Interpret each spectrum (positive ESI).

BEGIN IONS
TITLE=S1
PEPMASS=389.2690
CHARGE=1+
107.0845 23 C8H11+
109.1004 20 C8H13+
119.0848 26 C9H11+
121.0995 23
133.1000 35 C10H13+
145.0997 65 C11H13+
147.1162 82 C11H15+
157.1011 27 C12H13+
159.1167 32 C12H15+
161.1322 22 C12H17+
171.1154 22 C13H15+
173.1324 19 C13H17+
185.1314 24 C14H17+
187.1470 20 C14H19+
197.1327 22 C15H17+ (C9H20O4 lost)
199.1472 31 C15H19+ (C9H18O4 lost)
213.1624 28 C16H21+ (C8H16O4 lost)
307.2424 32 C23H31+ (CH6O4 lost)
325.2512 100 C23H33O+ (CH2O2 + H2O lost)
335.2361 36 C24H31O+ (3 H2O lost)
353.2480 61 C24H33O2+ (2 H2O lost)
371.2570 38 C24H35O3+ (H2O lost)
END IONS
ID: Ion formula C24H37O4+; adduct and structure open. Class: Steroids and steroid derivatives. tR 482 s.

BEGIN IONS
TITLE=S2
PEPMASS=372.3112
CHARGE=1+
95.0857 3 C7H11+
109.1003 8 C8H13+
129.0748 4
144.1012 32 C7H14NO2+
145.1043 5
162.1073 3
211.2041 14 C14H27O+ (C7H15NO3 lost)
212.2090 6
219.1022 6
229.2178 5
298.1461 3
310.1782 23
311.1838 6
313.2373 43 C18H33O4+ (C3H9N lost)
314.0747 4
314.2418 8
325.2075 3
339.1956 5
355.1889 4
355.2596 3
357.2205 4
372.3101 100 precursor
END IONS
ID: Ion formula C21H42NO4+; adduct and structure open. tR 518 s.

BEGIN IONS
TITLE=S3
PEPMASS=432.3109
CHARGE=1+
107.0844 44 C8H11+
119.0813 58
121.1007 54 C9H13+
131.0851 39 C10H11+
133.1003 68 C10H13+
145.0999 87 C11H13+
147.1160 82 C11H15+
157.1029 72
159.1171 100 C12H15+
161.1317 46 C12H17+
171.1161 37 C13H15+
173.1305 42
193.1215 98 C12H17O2+
211.1469 48 C16H19+
213.1627 71 C16H21+
269.1920 51
301.2142 73 C20H29O2+ (C6H13NO2 lost)
321.2547 62 C24H33+ (C2H9NO4 lost)
322.2589 38
339.2658 97 C24H35O+ (C2H7NO3 lost)
340.2699 37
395.2925 83
END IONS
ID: Ion formula C26H42NO4+; adduct and structure open. tR 478 s.

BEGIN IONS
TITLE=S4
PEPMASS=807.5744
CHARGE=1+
357.2781 4 C24H37O2+
415.2823 100
416.2848 24
417.2881 4
433.2932 15
434.2961 4
END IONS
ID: Ion formula C48H80NaO8+; adduct and structure open. Class: Steroids and steroid derivatives. tR 499 s.

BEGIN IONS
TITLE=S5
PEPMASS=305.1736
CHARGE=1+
121.0640 19 C8H9O+ (C10H16O3 lost)
123.0456 13
147.0798 15 C10H11O+ (C8H14O3 lost)
149.0575 20
161.0597 22 C10H9O2+ (C8H16O2 lost)
161.0959 15 C11H13O+ (C7H12O3 lost)
165.0897 16 C10H13O2+ (C8H12O2 lost)
188.0763 24
189.0896 14 C12H13O2+ (C6H12O2 lost)
193.1224 43 C12H17O2+ (C6H8O2 lost)
207.1004 58 C12H15O3+ (C6H10O lost)
217.0869 16
217.1210 20 C14H17O2+ (C4H8O2 lost)
218.1280 17
231.1383 68 C15H19O2+ (C3H6O2 lost)
232.1387 13
245.1513 44 C16H21O2+ (C2H4O2 lost)
246.1552 11
259.1684 100 C17H23O2+ (CH2O2 lost)
260.1698 26
287.1642 23 C18H23O3+ (H2O lost)
288.1655 11
END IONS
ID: Ion formula C18H25O4+; adduct and structure open. tR 491 s.

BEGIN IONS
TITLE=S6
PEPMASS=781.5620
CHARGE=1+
147.1145 6
215.1774 4 C16H23+
227.1801 4
243.1762 4
309.1853 7 C21H25O2+
319.2427 6 C24H31+
327.1931 8 C21H27O3+
337.2518 32 C24H33O+
338.2573 7
355.2627 100 C24H35O2+
356.2652 24
357.2772 48 C24H37O2+
358.2809 9
365.3187 13 C27H41+
366.3257 6
373.2733 37 C24H37O3+
374.2739 11
375.2851 6
383.3312 16 C27H43O+
384.3363 6
401.3400 6 C27H45O2+
459.3476 10 C29H47O4+
END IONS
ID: Ion formula C48H77O8+; adduct and structure open. Class: Steroids and steroid derivatives. tR 508 s.

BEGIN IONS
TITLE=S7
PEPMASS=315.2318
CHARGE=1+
105.0677 10
123.0432 7 C7H7O2+ (C14H24 lost)
135.0452 7
135.1170 9 C10H15+ (C11H16O2 lost)
136.0519 6
137.0593 18 C8H9O2+ (C13H22 lost)
138.0932 6
142.0701 6
145.0986 11
149.0597 18 C9H9O2+ (C12H22 lost)
159.0762 6
163.0773 10
173.0626 6
175.0764 8
179.1034 7
191.1055 83 C12H15O2+ (C9H16 lost)
192.1101 16
193.1209 100 C12H17O2+ (C9H14 lost)
194.1262 15
201.0892 10 C13H13O2+ (C8H18 lost)
202.0988 7
233.1494 8
END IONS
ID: Ion formula C21H31O2+; adduct and structure open. tR 514 s.
Candidates for C21H30O2 [M+H]+, with the chance of each: CCCCCc1cc(O)c2c(c1)OC1(C)CCC(=C(C)C)C2C1, p=5%; Isotetrahydrocannabinol, C=C(C)C1CCC2(C)CC1c1c(O)cc(CCCCC)cc1O2, p=4%; CCCCCc1cc(O)c2c(c1)OC1(C)CC=C(C(C)C)C2C1, p=4%; none of these, p=87%

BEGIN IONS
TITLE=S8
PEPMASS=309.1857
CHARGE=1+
141.0676 10
169.0614 11
192.0935 17 C15H12+•
195.0802 8 C14H11O+ (C7H14O lost)
207.1149 31 C16H15+ (C5H10O2 lost)
210.1058 9
211.1107 52 C15H15O+ (C6H10O lost)
212.1112 10
213.0909 9 C14H13O2+ (C7H12 lost)
221.0916 7
223.1138 9
225.1275 12 C16H17O+ (C5H8O lost)
226.0969 8
235.1095 90 C17H15O+ (C4H10O lost)
236.1164 17
238.0979 67 C16H14O2+•
239.1001 18
253.1216 100 C17H17O2+ (C4H8 lost)
254.1245 23
267.1372 12 C18H19O2+ (C3H6 lost)
291.1763 11
309.1836 28 precursor
END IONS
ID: Likely formula C21H24O2 ([M+H]+, ion C21H25O2+). tR 509 s.

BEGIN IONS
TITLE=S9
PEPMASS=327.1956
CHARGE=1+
192.0928 5
195.0800 4
207.1163 9 C16H15+ (C5H12O3 lost)
211.1110 22 C15H15O+ (C6H12O2 lost)
212.1138 3
223.1127 4
235.1115 57
236.1154 11
238.0990 100 C16H14O2+•
239.1022 16
253.1220 96 C17H17O2+ (C4H10O lost)
254.1245 23
267.1365 5 C18H19O2+ (C3H8O lost)
291.1734 8 C21H23O+ (2 H2O lost)
309.1846 9 C21H25O2+ (H2O lost)
END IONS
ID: Ion formula C21H27O3+; adduct and structure open. tR 510 s.
Candidates for C21H26O3 [M+H]+, with the chance of each: 3-(1-hydroxypentyl)-6,6,9-trimethylbenzo[c]chromen-1-ol, CCCCC(O)c1cc(O)c2c(c1)OC(C)(C)c1ccc(C)cc1-2, p=8%; 11-Hydroxycannabinol, CCCCCc1cc(O)c2c(c1)OC(C)(C)c1ccc(CO)cc1-2, p=3%; none of these, p=89%

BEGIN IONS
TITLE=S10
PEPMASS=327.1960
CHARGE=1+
192.0927 5
207.1169 9 C16H15+ (C5H12O3 lost)
211.1113 18 C15H15O+ (C6H12O2 lost)
212.1145 3
220.0878 4
225.1267 3
235.1117 46
236.1148 10
238.0991 89 C16H14O2+•
239.1020 16
253.1227 100 C17H17O2+ (C4H10O lost)
254.1254 16
267.1373 5 C18H19O2+ (C3H8O lost)
291.1734 4 C21H23O+ (2 H2O lost)
309.1844 9 C21H25O2+ (H2O lost)
END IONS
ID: Ion formula C21H27O3+; adduct and structure open. tR 509 s.

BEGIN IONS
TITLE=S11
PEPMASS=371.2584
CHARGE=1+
105.0703 21 C8H9+
119.0848 24 C9H11+
133.0997 29
143.0851 20 C11H11+
145.0997 83 C11H13+
147.1164 100 C11H15+
149.1291 18
157.1001 25 C12H13+
159.1165 31 C12H15+
173.1321 21 C13H17+ (C11H18O3 lost)
185.1337 27
197.1317 29 C15H17+ (C9H18O3 lost)
199.1474 33 C15H19+ (C9H16O3 lost)
201.1619 15 C15H21+ (C9H14O3 lost)
213.1601 15
225.1644 17 C17H21+ (C7H14O3 lost)
227.1762 19
265.1946 16 C20H25+ (C4H10O3 lost)
297.1129 17
307.2414 27 C23H31+ (CH2O2 + H2O lost)
309.2540 30
325.2516 55 C23H33O+ (CH2O2 lost)
END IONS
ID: Ion formula C24H35O3+; adduct and structure open. Class: Steroids and steroid derivatives. tR 477 s.

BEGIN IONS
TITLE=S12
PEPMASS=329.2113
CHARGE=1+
107.0847 38 C8H11+
123.0435 33 C7H7O2+
175.0751 48 C11H11O2+ (C10H18O lost)
177.0891 50
189.0893 36 C12H13O2+ (C9H16O lost)
191.1064 100 C12H15O2+ (C9H14O lost)
193.1213 39 C12H17O2+ (C9H12O lost)
201.0913 24 C13H13O2+ (C8H16O lost)
207.1016 29 C12H15O3+ (C9H14 lost)
207.1374 59 C13H19O2+ (C8H10O lost)
213.0901 25 C14H13O2+ (C7H16O lost)
215.1057 28 C14H15O2+ (C7H14O lost)
231.1381 80 C15H19O2+ (C6H10O lost)
232.1437 74 C15H20O2+•
238.0975 100
239.1036 36
253.1211 72
254.1268 24
257.1519 66 C17H21O2+ (C4H8O lost)
271.1705 37
287.2004 56 C19H27O2+ (C2H2O lost)
288.2014 24
END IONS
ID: Ion formula C21H29O3+; adduct and structure open. tR 522 s.

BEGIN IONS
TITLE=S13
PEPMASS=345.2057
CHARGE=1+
119.0848 24 C9H11+
123.0434 20 C7H7O2+
161.0586 22 C10H9O2+ (C11H20O2 lost)
165.0914 20 C10H13O2+ (C11H16O2 lost)
187.0733 53
188.0777 21
193.1216 99 C12H17O2+ (C9H12O2 lost)
217.1215 40 C14H17O2+ (C7H12O2 lost)
229.1205 27 C15H17O2+ (C6H12O2 lost)
231.1358 28 C15H19O2+ (C6H10O2 lost)
233.1507 16
243.1379 24 C16H19O2+ (C5H10O2 lost)
245.1526 100 C16H21O2+ (C5H8O2 lost)
246.1573 17
257.1177 17 C16H17O3+ (C5H12O lost)
257.1528 21 C17H21O2+ (C4H8O2 lost)
281.1864 15
283.1321 32 C18H19O3+ (C3H10O lost)
285.1464 16 C18H21O3+ (C3H8O lost)
299.1983 94 C20H27O2+ (CH2O2 lost)
300.2039 20
327.1940 59 C21H27O3+ (H2O lost)
END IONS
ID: Ion formula C21H29O4+; adduct and structure open. tR 488 s.

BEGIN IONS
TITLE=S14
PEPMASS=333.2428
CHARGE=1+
117.0699 3
123.0433 4
123.1167 3
135.0441 7 C8H7O2+ (C13H26O lost)
137.0592 14 C8H9O2+ (C13H24O lost)
145.1003 11 C11H13+ (C10H20O3 lost)
149.0592 25 C9H9O2+ (C12H24O lost)
163.0748 6 C10H11O2+ (C11H22O lost)
163.1102 6 C11H15O+ (C10H18O2 lost)
173.0953 14 C12H13O+ (C9H20O2 lost)
191.1063 100 C12H15O2+ (C9H18O lost)
192.1094 12
209.1165 10 C12H17O3+ (C9H16 lost)
259.1688 10 C17H23O2+ (C4H10O lost)
315.2302 4
END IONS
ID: Likely formula C21H32O3 ([M+H]+, ion C21H33O3+). tR 513 s.
Candidates for C21H32O3 [M+H]+, with the chance of each: CCC(O)CCc1cc(O)c(CC=C(C)CCC=C(C)C)c(O)c1 (in silico), p=9%; CC(C)=CCCC(C)=CCc1c(O)cc(CCCCCO)cc1O, p=5%; CCC(O)CCc1cc(O)c2c(c1)OC1(C)CCCC(C)(C)C1C2 (in silico), p=3%; none of these, p=83%

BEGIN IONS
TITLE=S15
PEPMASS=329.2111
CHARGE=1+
123.0430 21 C7H7O2+
161.0610 20
177.0906 23 C11H13O2+ (C10H16O lost)
177.1257 18 C12H17O+ (C9H12O2 lost)
187.0767 25
189.0907 25 C12H13O2+ (C9H16O lost)
191.1059 33 C12H15O2+ (C9H14O lost)
193.1223 97 C12H17O2+ (C9H12O lost)
194.1260 20
201.0915 25 C13H13O2+ (C8H16O lost)
215.1043 20
217.1216 100 C14H17O2+ (C7H12O lost)
218.1242 21
219.1348 25
231.1360 28 C15H19O2+ (C6H10O lost)
232.1457 18 C15H20O2+•
233.1505 15
257.1541 52 C17H21O2+ (C4H8O lost)
259.1684 18 C17H23O2+ (C4H6O lost)
269.1510 16 C18H21O2+ (C3H8O lost)
285.1880 19
329.2150 25
END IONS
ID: Ion formula C21H29O3+; adduct and structure open. tR 495 s.

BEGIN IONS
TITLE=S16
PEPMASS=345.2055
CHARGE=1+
177.0545 28 C10H9O3+ (C11H20O lost)
209.1154 23 C12H17O3+ (C9H12O lost)
211.0741 34
215.0698 23 C13H11O3+ (C8H18O lost)
221.1146 17
229.0845 18 C14H13O3+ (C7H16O lost)
233.1172 29 C14H17O3+ (C7H12O lost)
238.0976 16
239.1062 27
241.0856 21
247.1314 18 C15H19O3+ (C6H10O lost)
253.1224 31
255.1010 24
256.1080 28 C16H16O3+•
271.1683 19 C18H23O2+ (C3H6O2 lost)
285.1479 25 C18H21O3+ (C3H8O lost)
297.1474 19 C19H21O3+ (C2H8O lost)
309.1849 18 C21H25O2+ (2 H2O lost)
312.1723 100 C20H24O3+•
313.1730 19
327.1948 89 C21H27O3+ (H2O lost)
328.1978 20
END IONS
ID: Likely formula C21H28O4 ([M+H]+, ion C21H29O4+). tR 523 s.

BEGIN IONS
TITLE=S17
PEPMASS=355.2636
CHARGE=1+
91.0540 37 C7H7+
95.0841 38
107.0846 64 C8H11+
109.1002 100 C8H13+
119.0848 64 C9H11+
121.1011 76 C9H13+
133.1003 63 C10H13+
135.1164 51 C10H15+
145.1000 81 C11H13+
147.1159 68 C11H15+
149.1333 65
159.1159 58 C12H15+ (C12H20O2 lost)
161.1329 59 C12H17+ (C12H18O2 lost)
173.1329 53 C13H17+ (C11H18O2 lost)
175.1483 63 C13H19+ (C11H16O2 lost)
185.1293 45
187.1487 55
201.1622 70 C15H21+ (C9H14O2 lost)
213.1627 68 C16H21+ (C8H14O2 lost)
215.1784 72 C16H23+ (C8H12O2 lost)
247.1697 82 C16H23O2+ (C8H12 lost)
261.1840 40 C17H25O2+ (C7H10 lost)
END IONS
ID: Ion formula C24H35O2+; adduct and structure open. tR 507 s.

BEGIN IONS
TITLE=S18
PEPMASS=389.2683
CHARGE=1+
105.0697 22 C8H9+
119.0840 14
143.0843 19 C11H11+
145.0998 35 C11H13+
147.1168 100 C11H15+
157.1005 23 C12H13+
159.1158 18 C12H15+
161.1329 16 C12H17+
171.1149 15
173.1326 14 C13H17+
187.1471 17 C14H19+
197.1317 29 C15H17+ (C9H20O4 lost)
199.1480 37 C15H19+ (C9H18O4 lost)
211.1472 27 C16H19+ (C8H18O4 lost)
213.1633 29 C16H21+ (C8H16O4 lost)
225.1637 14 C17H21+ (C7H16O4 lost)
307.2400 17 C23H31+ (CH6O4 lost)
325.2514 83 C23H33O+ (CH2O2 + H2O lost)
335.2364 34 C24H31O+ (3 H2O lost)
353.2476 28 C24H33O2+ (2 H2O lost)
354.2475 14
371.2574 20 C24H35O3+ (H2O lost)
END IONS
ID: Ion formula C24H37O4+; adduct and structure open. Class: Steroids and steroid derivatives. tR 483 s.

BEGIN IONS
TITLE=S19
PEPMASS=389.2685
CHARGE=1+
105.0691 14 C8H9+
133.1007 19 C10H13+
145.1006 67 C11H13+
147.1163 86 C11H15+
149.1306 15
157.1002 14 C12H13+
159.1160 27 C12H15+
161.1318 20 C12H17+
197.1310 20 C15H17+ (C9H20O4 lost)
199.1478 43 C15H19+ (C9H18O4 lost)
201.1627 13 C15H21+ (C9H16O4 lost)
211.1478 18 C16H19+ (C8H18O4 lost)
213.1628 37 C16H21+ (C8H16O4 lost)
215.1787 15 C16H23+ (C8H14O4 lost)
307.2411 24 C23H31+ (CH6O4 lost)
309.2572 43 C23H33+ (CH4O4 lost)
325.2524 100 C23H33O+ (CH2O2 + H2O lost)
326.2556 18
335.2364 21 C24H31O+ (3 H2O lost)
353.2472 29 C24H33O2+ (2 H2O lost)
355.2619 26
371.2585 20 C24H35O3+ (H2O lost)
END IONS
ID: Ion formula C24H37O4+; adduct and structure open. Class: Steroids and steroid derivatives. tR 477 s.

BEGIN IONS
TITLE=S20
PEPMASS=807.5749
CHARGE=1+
357.2786 5 C24H37O2+
413.2642 4
415.2819 100
416.2849 27
417.2867 4
433.2928 13
434.2955 4
END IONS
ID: Ion formula C48H80NaO8+; adduct and structure open. Class: Steroids and steroid derivatives. tR 501 s.

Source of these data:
The study covers: Homo sapiens, Rattus norvegicus
Mass spectrometer: maXis
Preparation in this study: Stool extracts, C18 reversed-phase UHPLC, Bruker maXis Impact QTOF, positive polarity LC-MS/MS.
Material: stool
Method: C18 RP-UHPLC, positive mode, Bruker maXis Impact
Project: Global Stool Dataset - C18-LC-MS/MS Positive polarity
Tags: Stool
